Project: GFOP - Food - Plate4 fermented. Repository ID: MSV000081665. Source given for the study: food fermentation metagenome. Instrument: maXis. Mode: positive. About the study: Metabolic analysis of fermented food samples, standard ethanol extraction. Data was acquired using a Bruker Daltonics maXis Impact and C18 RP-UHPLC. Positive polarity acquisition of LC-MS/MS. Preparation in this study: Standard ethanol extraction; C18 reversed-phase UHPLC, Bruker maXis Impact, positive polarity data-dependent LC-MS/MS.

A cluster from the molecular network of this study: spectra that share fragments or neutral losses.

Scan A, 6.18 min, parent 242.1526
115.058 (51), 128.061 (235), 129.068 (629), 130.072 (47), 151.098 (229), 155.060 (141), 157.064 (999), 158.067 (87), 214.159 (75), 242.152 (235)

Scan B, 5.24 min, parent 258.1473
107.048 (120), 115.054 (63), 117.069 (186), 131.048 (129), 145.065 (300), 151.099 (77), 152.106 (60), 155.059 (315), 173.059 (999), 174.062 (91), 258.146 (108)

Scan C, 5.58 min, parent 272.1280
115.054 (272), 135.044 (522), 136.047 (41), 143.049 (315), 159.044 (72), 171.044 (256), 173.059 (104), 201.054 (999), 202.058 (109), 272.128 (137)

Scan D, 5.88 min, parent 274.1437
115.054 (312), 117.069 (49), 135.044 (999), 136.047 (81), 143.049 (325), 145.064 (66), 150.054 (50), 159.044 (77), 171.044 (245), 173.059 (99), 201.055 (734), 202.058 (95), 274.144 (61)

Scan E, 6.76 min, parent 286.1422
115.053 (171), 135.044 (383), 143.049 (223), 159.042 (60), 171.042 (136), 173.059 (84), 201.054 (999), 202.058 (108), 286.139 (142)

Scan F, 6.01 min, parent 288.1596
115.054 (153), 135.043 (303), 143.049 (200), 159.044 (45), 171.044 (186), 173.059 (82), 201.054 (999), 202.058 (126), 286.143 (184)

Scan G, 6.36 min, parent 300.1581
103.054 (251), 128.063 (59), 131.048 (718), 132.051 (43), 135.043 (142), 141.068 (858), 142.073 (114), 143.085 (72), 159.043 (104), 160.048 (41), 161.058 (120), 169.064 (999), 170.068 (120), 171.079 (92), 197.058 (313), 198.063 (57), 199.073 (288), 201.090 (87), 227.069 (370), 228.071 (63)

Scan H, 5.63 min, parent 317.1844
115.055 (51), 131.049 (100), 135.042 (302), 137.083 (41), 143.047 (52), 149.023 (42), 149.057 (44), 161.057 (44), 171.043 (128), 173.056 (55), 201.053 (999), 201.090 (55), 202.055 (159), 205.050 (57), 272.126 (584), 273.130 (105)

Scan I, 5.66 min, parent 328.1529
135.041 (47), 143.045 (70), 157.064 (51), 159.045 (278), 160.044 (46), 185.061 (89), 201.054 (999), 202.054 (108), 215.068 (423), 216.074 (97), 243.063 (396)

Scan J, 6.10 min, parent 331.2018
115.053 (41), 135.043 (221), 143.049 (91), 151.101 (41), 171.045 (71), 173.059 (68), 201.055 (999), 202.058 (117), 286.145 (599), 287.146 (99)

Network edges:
E vs C: delta m/z 14.014, +CH2
F vs E: delta m/z 2.017, +H2
E vs D: delta m/z 11.998, +C
E vs B: delta m/z 27.995, +CO
H vs E: delta m/z 31.042, +CH5N
I vs E: delta m/z 42.011, +C2H2O
J vs F: delta m/z 43.042, +C2H5N
G vs D: delta m/z 26.014, +C2H2
B vs A: delta m/z 15.995, +O

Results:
E: C17H19NO3, seen as [M+H]+. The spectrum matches Piperine, O=C(C=CC=Cc1ccc2c(c1)OCO2)N1CCCCC1 (MSI level 2).
C: C16H17NO3, seen as [M+H]+. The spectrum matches Piperyline, O=C(C=CC=Cc1ccc2c(c1)OCO2)N1CCCC1 (MSI level 2).
F: Peaks explained: 201.054 C12H9O3+, 171.044 C11H7O2+, 143.049 C10H7O+, 135.043 C8H7O2+. The ion is C17H22NO3+. Class: Benzodioxoles. Confidence 1.00.
D: Piperlonguminine, C16H19NO3, [M+H]+, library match (level 2). SMILES CC(C)CNC(=O)C=CC=Cc1ccc2c(c1)OCO2
B: The ion is C16H20NO2+.
H: Ion C18H25N2O3+, likely [M+H]+ of C18H24N2O3; structure open. Class: Benzodioxoles.
I: The ion is C19H22NO4+.
J: Ion C19H27N2O3+, likely [M+H]+ of C19H26N2O3; structure open. Class: Benzodioxoles.
G: The ion is C18H22NO3+. Class: Benzodioxoles.
A: The ion is C16H20NO+. Class: Piperidines.
